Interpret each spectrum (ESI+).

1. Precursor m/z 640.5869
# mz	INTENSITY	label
283.2638	2.5
339.2887	19.0	C21H39O3+
341.3050	18.8	C21H41O3+
605.5504	100.0	C39H73O4+
623.5543	3.2
640.5881	34.5	C39H78NO5+ precursor
ID: C39H78NO5+; most likely C39H74O5 as [M+NH4]+. No structure assigned. Likely class: Glycerolipids. Estimated probability 1.00. tR 8.5 min.

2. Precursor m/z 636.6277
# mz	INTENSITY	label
250.2517	3.6
252.2689	4.8	C17H34N+
264.2682	48.3	C18H34N+
282.2790	6.4	C18H36NO+
588.6069	2.8
600.6072	10.8	C41H78NO+
618.6179	100.0	C41H80NO2+
636.6271	27.6	C41H82NO3+ precursor
ID: Lipid: Cer 18:1;O2/23:0 (C41H81NO3, [M+H]+). tR 8.7 min.

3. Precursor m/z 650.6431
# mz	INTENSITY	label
252.2682	4.6	C17H34N+
264.2681	46.7	C18H34N+
282.2785	6.7	C18H36NO+
443.2968	2.5
444.3002	2.4
602.6221	2.2
614.6194	8.5	C42H80NO+
632.6329	100.0	C42H82NO2+
650.6429	32.8	C42H84NO3+ precursor
ID: Cer 18:1;O2/24:0, C42H83NO3, [M+H]+; ceramide by its class-specific fragments. tR 8.9 min.

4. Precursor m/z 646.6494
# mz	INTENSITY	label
135.1171	1.2
147.1174	2.6	C11H15+
149.1329	1.0
161.1315	1.7	C12H17+
175.1497	1.1
189.1641	1.0
203.1792	1.1
233.2260	1.1
235.0522	1.1
252.2693	2.6	C17H34N+
257.2247	1.1
264.2684	22.8	C18H34N+
266.2829	1.9	C18H36N+
277.2154	8.7	C18H29O2+
278.2178	6.4
278.2839	20.3	C19H36N+
282.2792	4.1	C18H36NO+
291.1153	1.4
292.2968	2.5
296.2955	3.4	C19H38NO+
347.1759	4.3
358.2796	1.6
367.3343	4.1
368.3390	5.2
369.3505	25.4
370.2777	1.9
370.3546	31.4
382.4041	1.9	C25H52NO+
441.2928	7.0
534.4445	1.8
576.4883	2.3
591.3932	2.8
616.6369	2.3	C42H82NO+
628.6378	6.3	C43H82NO+
644.5752	1.1
646.6470	100.0	C43H84NO2+ precursor
ID: ceramide; Cer 43:1;O2; C43H85NO3; [M+H-H2O]+. tR 9.1 min.

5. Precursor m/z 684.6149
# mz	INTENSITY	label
183.1742	1.5
315.1931	4.8
316.1947	3.1
317.2083	2.2
369.3516	1.3
383.3169	6.0	C23H43O4+
411.3458	19.3	C25H47O4+
430.0956	1.1
439.3772	24.3	C27H51O4+
467.4072	45.5	C29H55O4+
495.4415	10.1	C31H59O4+
523.4710	9.9	C33H63O4+
551.5033	6.0	C35H67O4+
580.5394	4.4
643.2908	1.4
649.5703	1.0
649.6025	1.2
666.7145	1.0
684.6124	100.0	C41H82NO6+ precursor
ID: triacylglycerol; TG 38:0; C41H78O6; [M+NH4]+. tR 9.1 min.

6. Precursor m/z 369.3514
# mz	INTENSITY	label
81.0717	11.4
83.0870	5.8
93.0709	5.7	C7H9+
95.0867	13.6
105.0709	7.0	C8H9+
107.0862	6.8	C8H11+
109.1021	14.8	C8H13+
119.0861	14.0	C9H11+
121.1016	12.4	C9H13+
123.1170	10.6	C9H15+
133.1015	16.9	C10H13+
135.1173	32.4	C10H15+
147.1173	57.6	C11H15+
149.1329	20.6	C11H17+
159.1169	6.8	C12H15+
161.1329	52.5	C12H17+
163.1483	8.3	C12H19+
175.1485	23.3	C13H19+
179.1794	5.4	C13H23+
187.1483	6.2	C14H19+
189.1640	12.6	C14H21+
201.1639	9.9	C15H21+
203.1797	12.3	C15H23+
205.1955	5.6	C15H25+
215.1796	18.2	C16H23+
217.1951	7.8	C16H25+
219.2112	7.5	C16H27+
229.1953	9.9	C17H25+
233.2267	11.5	C17H29+
243.2110	18.0	C18H27+
247.2427	7.8	C18H31+
257.2270	12.5	C19H29+
259.2423	15.2	C19H31+
273.2583	10.4	C20H33+
287.2741	12.6	C21H35+
369.3524	100.0	C27H45+ precursor
ID: The ion is C27H45+. Likely class: Steroids and steroid derivatives. Estimated probability 1.00. tR 9.2 min.

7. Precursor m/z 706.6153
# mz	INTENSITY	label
135.1159	2.4
147.1161	2.5
161.1317	2.8
243.2105	2.6
259.2436	2.2
303.2312	6.2	C20H31O2+
369.3515	100.0	C27H45+
671.5767	11.3	C47H75O2+
688.6074	2.2
ID: [M+NH4]+ of CE 20:4;O, C47H76O3. Estimated probability 0.98. tR 9.2 min.

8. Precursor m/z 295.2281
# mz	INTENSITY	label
67.0564	4.2
69.0706	2.2
71.0859	3.4
79.0548	3.8
81.0697	4.6	C6H9+
91.0532	2.5
93.0714	3.6
95.0861	2.8
99.0797	3.9
105.0707	3.2
107.0870	3.0
119.0855	3.0
121.1015	4.9	C9H13+
133.1010	5.3	C10H13+
135.1165	9.2	C10H15+
147.1176	2.6
149.0228	7.4
149.1316	4.1	C11H17+
151.1106	9.2
161.1318	5.4	C12H17+
162.0992	6.4
163.1142	2.4
173.1350	2.2
175.1138	2.5
179.1421	34.5	C12H19O+
189.1282	2.8
221.1205	2.4
231.2119	2.7
234.8984	2.4
235.1679	2.7
239.1321	2.8
249.2182	3.4
259.2040	2.8
277.1800	2.6
277.2156	100.0	C18H29O2+
295.2253	35.5	C18H31O3+ precursor
ID: The ion is C18H31O3+. Estimated probability 1.00. tR 9.5 min.

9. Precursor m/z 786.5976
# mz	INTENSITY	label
184.0724	19.9	C5H15NO4P+
744.6241	0.6
784.0645	0.8
786.5994	100.0	C44H85NO8P+ precursor
ID: The ion is C44H85NO8P+. Likely class: Glycerophospholipids. Estimated probability 0.92. tR 9.5 min.

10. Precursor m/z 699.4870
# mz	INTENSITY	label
104.9995	0.5
120.9658	1.1
253.2569	1.0
313.2719	0.6
317.2136	0.9
429.2338	0.5
429.3028	1.1
447.2460	1.2	C20H41NaO7P+
579.5361	19.2	C35H72NaO4+
601.5172	24.6	C37H70NaO4+
664.6334	5.1
681.6924	0.5
699.4946	100.0	C37H73NaO8P+ precursor
ID: C37H73NaO8P+; most likely C37H73O8P as [M+Na]+. No structure assigned. Likely class: Glycerophospholipids. Estimated probability 0.97. tR 9.6 min.

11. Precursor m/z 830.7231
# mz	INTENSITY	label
184.0726	2.6
264.2664	0.8
339.2885	1.2	C21H39O3+
509.4536	1.8	C32H61O4+
522.5238	0.8
531.4406	3.6	C34H59O4+
533.4558	3.8	C34H61O4+
535.4716	2.2	C34H63O4+
537.4872	1.4	C34H65O4+
543.4368	0.7
545.4602	1.9	C35H61O4+
547.4649	0.6
548.5327	1.3
550.5529	1.2	C36H72NO2+
557.4580	1.3	C36H61O4+
559.4692	1.5	C36H63O4+
561.4885	1.5	C36H65O4+
563.5013	3.3	C36H67O4+
571.4705	2.6	C37H63O4+
573.4861	10.1	C37H65O4+
575.5022	1.2	C37H67O4+
577.5215	0.9
587.5089	1.9
589.5220	1.5	C38H69O4+
591.5399	0.6
601.5170	29.0	C39H69O4+
603.5399	0.9
647.5009	1.9
771.4910	2.9
795.6954	0.9
812.7812	4.1
813.6956	2.5	C52H93O6+
828.0159	0.9
830.7209	100.0	C52H96NO6+ precursor
ID: Lipid: TG 49:4 (C52H92O6, [M+NH4]+). tR 9.9 min.

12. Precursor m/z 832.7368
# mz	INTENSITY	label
184.0722	1.5
261.2224	1.0	C18H29O+
263.2362	0.6	C18H31O+
533.4559	9.7	C34H61O4+
535.4702	13.2	C34H63O4+
537.4890	5.6	C34H65O4+
545.4561	1.3	C35H61O4+
547.4698	2.2	C35H63O4+
548.5372	0.7	C36H70NO2+
549.4888	0.8	C35H65O4+
550.5533	2.1	C36H72NO2+
559.4740	3.6	C36H63O4+
561.4882	8.5	C36H65O4+
563.5022	2.5	C36H67O4+
568.5672	1.0	C36H74NO3+
573.4868	13.6	C37H65O4+
575.5003	3.2	C37H67O4+
577.5200	1.6	C37H69O4+
587.5004	1.9	C38H67O4+
589.5172	3.5	C38H69O4+
601.5191	9.6	C39H69O4+
603.5340	4.7	C39H71O4+
649.5154	4.7
737.4347	0.8
772.6973	0.6
773.5092	4.0
797.6970	0.9	C52H93O5+
814.8049	1.9
815.7115	4.5	C52H95O6+
815.8557	0.6
823.6808	1.1
832.7380	100.0	C52H98NO6+ precursor
ID: Lipid: TG 49:3 (C52H94O6, [M+NH4]+). tR 10.0 min.

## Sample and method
Organism: Ovis aries
This injection: treatment: gestational BPA; material: plasma; dose: medium
Dataset: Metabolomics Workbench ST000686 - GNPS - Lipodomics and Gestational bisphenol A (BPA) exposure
